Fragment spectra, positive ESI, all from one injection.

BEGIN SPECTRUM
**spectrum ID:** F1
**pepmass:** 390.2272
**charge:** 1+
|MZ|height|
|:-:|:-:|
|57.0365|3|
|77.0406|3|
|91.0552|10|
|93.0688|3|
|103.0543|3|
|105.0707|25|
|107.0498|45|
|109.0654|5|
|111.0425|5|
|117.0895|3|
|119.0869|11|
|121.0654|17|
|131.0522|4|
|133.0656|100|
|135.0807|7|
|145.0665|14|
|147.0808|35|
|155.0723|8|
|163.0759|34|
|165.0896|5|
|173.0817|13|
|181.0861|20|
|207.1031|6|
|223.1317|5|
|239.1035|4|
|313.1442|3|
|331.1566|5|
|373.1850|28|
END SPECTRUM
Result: Fragments: 181.0861 C10H13O3+, 163.0759 C10H11O2+, 147.0808 C10H11O+, 133.0656 C9H9O+, 107.0498 C7H7O+, 105.0707 C8H9+. Ion formula C22H32NO5+; adduct and structure open. (p = 0.99). RT 11.1 min.

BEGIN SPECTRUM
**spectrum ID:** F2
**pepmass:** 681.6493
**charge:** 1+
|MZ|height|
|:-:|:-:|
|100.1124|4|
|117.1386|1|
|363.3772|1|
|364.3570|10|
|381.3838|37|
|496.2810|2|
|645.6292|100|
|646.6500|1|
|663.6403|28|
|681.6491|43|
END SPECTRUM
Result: Fragment formulas: 645.6292 C42H81N2O2+, 381.3838 C24H49N2O+. Ion C42H85N2O4+, likely [M+H]+ of C42H84N2O4; structure open. Likely class: Fatty Acyls. (p = 0.98). RT 11.1 min.
Candidates for C42H84N2O4 [M+H]+, with the chance of each: CCCCCCC(O)CCCCCCCCCCC(=O)NCCCCCCNC(=O)CCCCCCCCCCC(O)CCCCCC 0.46; CCCCCCCCC(O)CCCCCCCCC(=O)NCCCCCCNC(=O)CCCCCCCCC(O)CCCCCCCC 0.05; other 0.49

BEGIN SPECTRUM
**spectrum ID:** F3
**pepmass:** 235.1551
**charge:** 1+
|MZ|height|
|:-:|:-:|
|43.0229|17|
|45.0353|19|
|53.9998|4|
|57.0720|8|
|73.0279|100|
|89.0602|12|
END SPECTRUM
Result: Fragment formulas: 89.0602 C4H9O2+, 73.0279 C3H5O2+. Ion C11H23O5+, likely [M+H]+ of C11H22O5; structure open. Likely class: Carboxylic acids and derivatives. (p = 0.98). RT 11.1 min.
Candidates for C11H22O5 [M+H]+, with the chance of each: 2-[2-(2-butoxyethoxy)ethoxy]ethyl formate, CCCCOCCOCCOCCOC=O 0.28; other 0.72

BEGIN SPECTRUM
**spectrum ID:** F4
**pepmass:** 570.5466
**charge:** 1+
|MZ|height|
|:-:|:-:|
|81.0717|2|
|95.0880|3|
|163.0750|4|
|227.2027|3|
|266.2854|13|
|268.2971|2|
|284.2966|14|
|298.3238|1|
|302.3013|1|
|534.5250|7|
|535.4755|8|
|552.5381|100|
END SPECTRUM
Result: Fragments: 552.5381 C35H70NO3+, 284.2966 C18H38NO+. Lipid Cer 35:0;O3 (C35H71NO4, [M+H]+); chains and positions are not fixed. (p = 0.94). RT 11.1 min.

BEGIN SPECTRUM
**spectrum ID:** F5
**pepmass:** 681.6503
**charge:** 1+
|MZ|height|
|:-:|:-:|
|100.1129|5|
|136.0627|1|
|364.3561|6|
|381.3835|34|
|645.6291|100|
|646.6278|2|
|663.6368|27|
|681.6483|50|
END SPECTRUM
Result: Peaks explained: 645.6291 C42H81N2O2+, 381.3835 C24H49N2O+. Ion C42H85N2O4+, likely [M+H]+ of C42H84N2O4; structure open. Likely class: Fatty Acyls. (p = 0.98). RT 11.1 min.
Candidates for C42H84N2O4 [M+H]+, with the chance of each: CCCCCCC(O)CCCCCCCCCCC(=O)NCCCCCCNC(=O)CCCCCCCCCCC(O)CCCCCC 0.46; CCCCCCCCC(O)CCCCCCCCC(=O)NCCCCCCNC(=O)CCCCCCCCC(O)CCCCCCCC 0.05; other 0.49

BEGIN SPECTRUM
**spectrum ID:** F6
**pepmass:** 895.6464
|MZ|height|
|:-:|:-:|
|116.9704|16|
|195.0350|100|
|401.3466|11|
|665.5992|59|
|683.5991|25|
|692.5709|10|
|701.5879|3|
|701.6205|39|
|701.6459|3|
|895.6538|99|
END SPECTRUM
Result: No annotation. RT 11.1 min.

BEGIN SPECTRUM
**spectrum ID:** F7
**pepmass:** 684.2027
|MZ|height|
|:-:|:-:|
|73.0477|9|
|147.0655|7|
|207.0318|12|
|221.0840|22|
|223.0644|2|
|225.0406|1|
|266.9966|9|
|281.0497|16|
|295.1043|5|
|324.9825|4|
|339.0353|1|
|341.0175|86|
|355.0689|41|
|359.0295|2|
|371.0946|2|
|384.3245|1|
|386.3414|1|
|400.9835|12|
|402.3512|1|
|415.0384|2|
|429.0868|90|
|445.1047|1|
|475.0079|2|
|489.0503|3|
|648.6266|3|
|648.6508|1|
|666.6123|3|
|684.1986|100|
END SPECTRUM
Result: No annotation. RT 11.2 min.

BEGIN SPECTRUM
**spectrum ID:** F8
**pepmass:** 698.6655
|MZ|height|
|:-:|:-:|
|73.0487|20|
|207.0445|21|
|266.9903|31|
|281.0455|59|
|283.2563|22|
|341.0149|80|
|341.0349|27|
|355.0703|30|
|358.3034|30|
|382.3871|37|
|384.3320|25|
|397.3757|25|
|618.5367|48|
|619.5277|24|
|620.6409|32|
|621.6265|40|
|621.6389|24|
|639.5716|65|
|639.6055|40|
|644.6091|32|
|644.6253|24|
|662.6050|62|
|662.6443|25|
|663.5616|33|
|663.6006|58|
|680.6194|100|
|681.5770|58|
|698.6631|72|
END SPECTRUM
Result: No confident match or formula. RT 11.2 min.

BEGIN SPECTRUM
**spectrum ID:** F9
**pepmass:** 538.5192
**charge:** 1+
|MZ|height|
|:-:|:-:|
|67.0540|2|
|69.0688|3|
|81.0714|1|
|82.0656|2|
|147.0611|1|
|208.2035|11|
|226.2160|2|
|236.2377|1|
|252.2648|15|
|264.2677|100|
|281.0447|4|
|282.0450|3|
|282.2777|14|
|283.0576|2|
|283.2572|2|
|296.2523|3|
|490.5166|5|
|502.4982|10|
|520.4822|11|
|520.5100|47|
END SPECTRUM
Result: Main product ions: 520.5100 C34H66NO2+, 282.2777 C18H36NO+, 264.2677 C18H34N+. Level 3: Cer 18:1;O2/16:0 | C34H67NO3 | [M+H]+. RT 11.3 min.

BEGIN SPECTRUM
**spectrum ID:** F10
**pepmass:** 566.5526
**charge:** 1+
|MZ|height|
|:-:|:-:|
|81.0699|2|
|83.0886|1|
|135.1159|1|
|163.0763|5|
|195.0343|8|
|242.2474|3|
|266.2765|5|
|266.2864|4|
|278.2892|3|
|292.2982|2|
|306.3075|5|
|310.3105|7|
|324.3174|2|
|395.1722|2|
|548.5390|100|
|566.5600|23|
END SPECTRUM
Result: Fragments: 548.5390 C36H70NO2+, 310.3105 C20H40NO+, 266.2864 C18H36N+. Ion C36H72NO3+, likely [M+H]+ of C36H71NO3; structure open. (p = 0.96). RT 11.5 min.

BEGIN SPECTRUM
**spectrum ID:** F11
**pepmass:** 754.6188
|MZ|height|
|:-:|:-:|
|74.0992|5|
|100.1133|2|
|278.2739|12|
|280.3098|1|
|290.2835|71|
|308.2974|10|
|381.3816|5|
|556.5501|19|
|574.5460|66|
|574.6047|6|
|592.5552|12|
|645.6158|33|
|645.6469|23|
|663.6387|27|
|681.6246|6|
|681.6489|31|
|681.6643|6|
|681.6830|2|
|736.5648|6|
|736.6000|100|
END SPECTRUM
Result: No annotation. RT 11.5 min.

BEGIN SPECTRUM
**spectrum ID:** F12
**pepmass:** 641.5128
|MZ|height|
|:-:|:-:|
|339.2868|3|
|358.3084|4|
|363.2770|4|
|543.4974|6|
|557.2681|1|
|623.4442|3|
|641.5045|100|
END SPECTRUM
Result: Unknown. RT 11.5 min.

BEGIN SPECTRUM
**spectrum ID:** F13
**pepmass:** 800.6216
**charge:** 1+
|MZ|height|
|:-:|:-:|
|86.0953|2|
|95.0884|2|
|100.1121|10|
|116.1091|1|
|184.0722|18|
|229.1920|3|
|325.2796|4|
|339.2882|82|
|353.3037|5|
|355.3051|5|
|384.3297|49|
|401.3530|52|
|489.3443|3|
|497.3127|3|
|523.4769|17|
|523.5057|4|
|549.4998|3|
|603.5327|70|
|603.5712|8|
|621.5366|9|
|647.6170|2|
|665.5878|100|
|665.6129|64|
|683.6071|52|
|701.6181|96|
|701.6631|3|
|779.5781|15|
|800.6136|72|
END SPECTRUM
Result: Main product ions: 665.6129 C42H81O5+, 603.5327 C39H71O4+, 384.3297 C26H42NO+, 339.2882 C21H39O3+. The ion is best explained as C45H86NO10+. RT 11.5 min.

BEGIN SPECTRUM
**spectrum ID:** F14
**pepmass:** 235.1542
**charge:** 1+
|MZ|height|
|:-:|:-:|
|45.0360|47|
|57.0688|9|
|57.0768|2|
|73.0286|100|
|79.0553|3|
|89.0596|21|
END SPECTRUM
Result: Ion C11H23O5+, likely [M+H]+ of C11H22O5; structure open. Likely class: Carboxylic acids and derivatives. (p = 0.99). RT 11.6 min.
Candidates for C11H22O5 [M+H]+, with the chance of each: 2-[2-(2-butoxyethoxy)ethoxy]ethyl formate, CCCCOCCOCCOCCOC=O 0.29; other 0.71

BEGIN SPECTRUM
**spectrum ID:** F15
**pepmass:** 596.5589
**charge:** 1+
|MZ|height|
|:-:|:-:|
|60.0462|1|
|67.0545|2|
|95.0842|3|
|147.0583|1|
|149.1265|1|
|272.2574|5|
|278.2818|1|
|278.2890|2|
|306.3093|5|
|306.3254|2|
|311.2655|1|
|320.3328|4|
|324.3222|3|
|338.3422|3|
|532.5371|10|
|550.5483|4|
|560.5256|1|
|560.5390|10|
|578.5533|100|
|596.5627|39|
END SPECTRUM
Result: Fragment formulas: 578.5533 C37H72NO3+, 560.5390 C37H70NO2+. Formula only (level 4): C37H73NO4, [M+H]+. RT 11.6 min.

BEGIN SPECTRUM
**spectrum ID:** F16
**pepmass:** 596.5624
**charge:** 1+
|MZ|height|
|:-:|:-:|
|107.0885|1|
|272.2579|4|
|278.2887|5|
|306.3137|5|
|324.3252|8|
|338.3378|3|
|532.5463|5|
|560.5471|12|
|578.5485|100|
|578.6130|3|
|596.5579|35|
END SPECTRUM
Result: Peaks explained: 578.5485 C37H72NO3+, 324.3252 C21H42NO+, 306.3137 C21H40N+. Lipid Cer 37:1;O3 (C37H73NO4, [M+H]+); chains and positions are not fixed. (p = 0.94). RT 11.6 min.

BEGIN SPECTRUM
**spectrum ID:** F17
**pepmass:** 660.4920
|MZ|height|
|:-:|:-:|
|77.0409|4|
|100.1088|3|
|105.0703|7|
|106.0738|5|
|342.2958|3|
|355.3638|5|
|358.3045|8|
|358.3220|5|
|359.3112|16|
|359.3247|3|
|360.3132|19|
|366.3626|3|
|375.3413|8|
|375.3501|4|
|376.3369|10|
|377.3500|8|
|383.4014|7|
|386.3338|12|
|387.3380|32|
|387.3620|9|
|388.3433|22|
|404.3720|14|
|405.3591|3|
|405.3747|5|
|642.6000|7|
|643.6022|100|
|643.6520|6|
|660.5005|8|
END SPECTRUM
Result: No annotation. RT 11.8 min.

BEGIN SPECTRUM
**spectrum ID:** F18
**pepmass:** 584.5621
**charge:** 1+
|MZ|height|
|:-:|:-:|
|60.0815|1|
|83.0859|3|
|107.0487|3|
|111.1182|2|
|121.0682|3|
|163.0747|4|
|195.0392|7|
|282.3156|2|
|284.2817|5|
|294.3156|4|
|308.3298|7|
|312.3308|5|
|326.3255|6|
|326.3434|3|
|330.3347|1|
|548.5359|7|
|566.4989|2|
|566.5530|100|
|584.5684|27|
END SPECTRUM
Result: Best ion formula, uncertain: C36H74NO4+. Another ion of the same compound would help confirm this. (p = 0.65). RT 11.8 min.

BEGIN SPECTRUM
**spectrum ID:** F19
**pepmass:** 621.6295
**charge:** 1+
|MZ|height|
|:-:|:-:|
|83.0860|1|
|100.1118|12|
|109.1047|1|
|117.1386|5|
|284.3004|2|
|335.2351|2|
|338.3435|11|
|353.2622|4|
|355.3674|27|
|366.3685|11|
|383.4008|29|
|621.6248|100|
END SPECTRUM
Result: Ion C40H81N2O2+, likely [M+H]+ of C40H80N2O2; structure open. (p = 0.99). RT 11.9 min.
Candidates for C40H80N2O2 [M+H]+, with the chance of each: CCCCCCCCCCCCCCCCCC(=O)NCCCCCCNC(=O)CCCCCCCCCCCCCCC (in silico) 0.19; N-[(5R)-5-(hexadecanoylamino)hexyl]octadecanamide, CCCCCCCCCCCCCCCCCC(=O)NCCCCC(C)NC(=O)CCCCCCCCCCCCCCC 0.07; N-[(2R)-6-(hexadecanoylamino)hexan-2-yl]octadecanamide, CCCCCCCCCCCCCCCCCC(=O)NC(C)CCCCNC(=O)CCCCCCCCCCCCCCC 0.04; other 0.70

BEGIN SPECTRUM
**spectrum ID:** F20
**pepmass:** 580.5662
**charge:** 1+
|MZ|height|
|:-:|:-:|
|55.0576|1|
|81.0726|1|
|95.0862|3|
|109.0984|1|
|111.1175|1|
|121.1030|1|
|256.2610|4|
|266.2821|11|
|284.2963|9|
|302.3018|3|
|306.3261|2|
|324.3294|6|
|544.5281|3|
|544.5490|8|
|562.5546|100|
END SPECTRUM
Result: Fragment formulas: 562.5546 C37H72NO2+, 284.2963 C18H38NO+, 266.2821 C18H36N+. Ion C37H74NO3+, likely [M+H]+ of C37H73NO3; structure open. (p = 0.99). RT 11.9 min.

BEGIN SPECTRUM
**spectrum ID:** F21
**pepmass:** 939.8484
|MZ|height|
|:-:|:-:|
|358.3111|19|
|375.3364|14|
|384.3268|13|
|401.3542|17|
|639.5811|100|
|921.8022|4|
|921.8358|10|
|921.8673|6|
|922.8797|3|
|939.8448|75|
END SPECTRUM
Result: No confident match or formula. RT 12.1 min.

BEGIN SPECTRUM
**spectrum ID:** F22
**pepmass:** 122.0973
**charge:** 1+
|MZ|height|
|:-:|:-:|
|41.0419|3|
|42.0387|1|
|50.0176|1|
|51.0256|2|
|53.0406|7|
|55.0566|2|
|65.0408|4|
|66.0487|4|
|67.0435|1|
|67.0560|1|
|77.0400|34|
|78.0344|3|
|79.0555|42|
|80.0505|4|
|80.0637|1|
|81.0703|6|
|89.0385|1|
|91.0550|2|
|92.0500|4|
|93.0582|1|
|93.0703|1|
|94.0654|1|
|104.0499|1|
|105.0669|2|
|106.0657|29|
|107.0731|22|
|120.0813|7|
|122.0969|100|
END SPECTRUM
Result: Main product ions: 106.0657 C7H8N+, 79.0555 C6H7+, 77.0400 C6H5+. Ion formula C8H12N+; adduct and structure open. (p = 1.00). RT 12.2 min.

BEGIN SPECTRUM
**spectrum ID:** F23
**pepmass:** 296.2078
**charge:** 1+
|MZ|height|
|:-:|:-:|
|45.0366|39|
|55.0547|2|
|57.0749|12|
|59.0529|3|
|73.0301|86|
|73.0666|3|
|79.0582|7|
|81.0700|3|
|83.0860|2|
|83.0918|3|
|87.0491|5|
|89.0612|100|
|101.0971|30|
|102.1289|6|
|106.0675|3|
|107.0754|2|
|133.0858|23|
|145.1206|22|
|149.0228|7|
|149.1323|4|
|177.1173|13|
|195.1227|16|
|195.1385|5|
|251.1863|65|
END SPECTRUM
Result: Assigned ions: 251.1863 C12H27O5+, 89.0612 C4H9O2+, 73.0301 C3H5O2+. Ion C13H30NO6+, likely [M+NH4]+ of C13H26O6; structure open. (p = 0.92). RT 12.2 min.
Candidates for C13H26O6 [M+NH4]+, with the chance of each: CCCCOCCOCCOCCOCCOC=O (in silico) 0.22; other 0.78

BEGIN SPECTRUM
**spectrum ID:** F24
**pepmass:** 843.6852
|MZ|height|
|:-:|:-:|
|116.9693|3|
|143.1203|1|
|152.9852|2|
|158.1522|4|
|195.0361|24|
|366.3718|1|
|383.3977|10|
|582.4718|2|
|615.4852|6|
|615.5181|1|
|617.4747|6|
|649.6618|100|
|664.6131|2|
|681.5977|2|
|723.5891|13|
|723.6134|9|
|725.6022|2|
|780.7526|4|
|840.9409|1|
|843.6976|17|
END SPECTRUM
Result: Unknown. RT 12.5 min.

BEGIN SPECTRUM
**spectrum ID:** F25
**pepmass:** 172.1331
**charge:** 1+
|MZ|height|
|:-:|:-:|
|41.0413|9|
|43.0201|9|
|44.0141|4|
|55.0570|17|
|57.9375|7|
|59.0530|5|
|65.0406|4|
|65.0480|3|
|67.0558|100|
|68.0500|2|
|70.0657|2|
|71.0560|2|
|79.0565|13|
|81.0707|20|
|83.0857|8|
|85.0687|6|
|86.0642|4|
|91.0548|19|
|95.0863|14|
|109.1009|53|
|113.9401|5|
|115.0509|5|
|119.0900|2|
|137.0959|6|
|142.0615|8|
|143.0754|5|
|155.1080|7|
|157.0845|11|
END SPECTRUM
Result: Ion formula C9H18NO2+; adduct and structure open. (p = 1.00). RT 12.5 min.

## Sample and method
Source given for the study: unidentified soil organisms
Acquired on: TripleTOF 5600
Material: soil
Method: positive mode, TripleTOF 5600
Dataset: Nitrogen deposition soil samples
Repository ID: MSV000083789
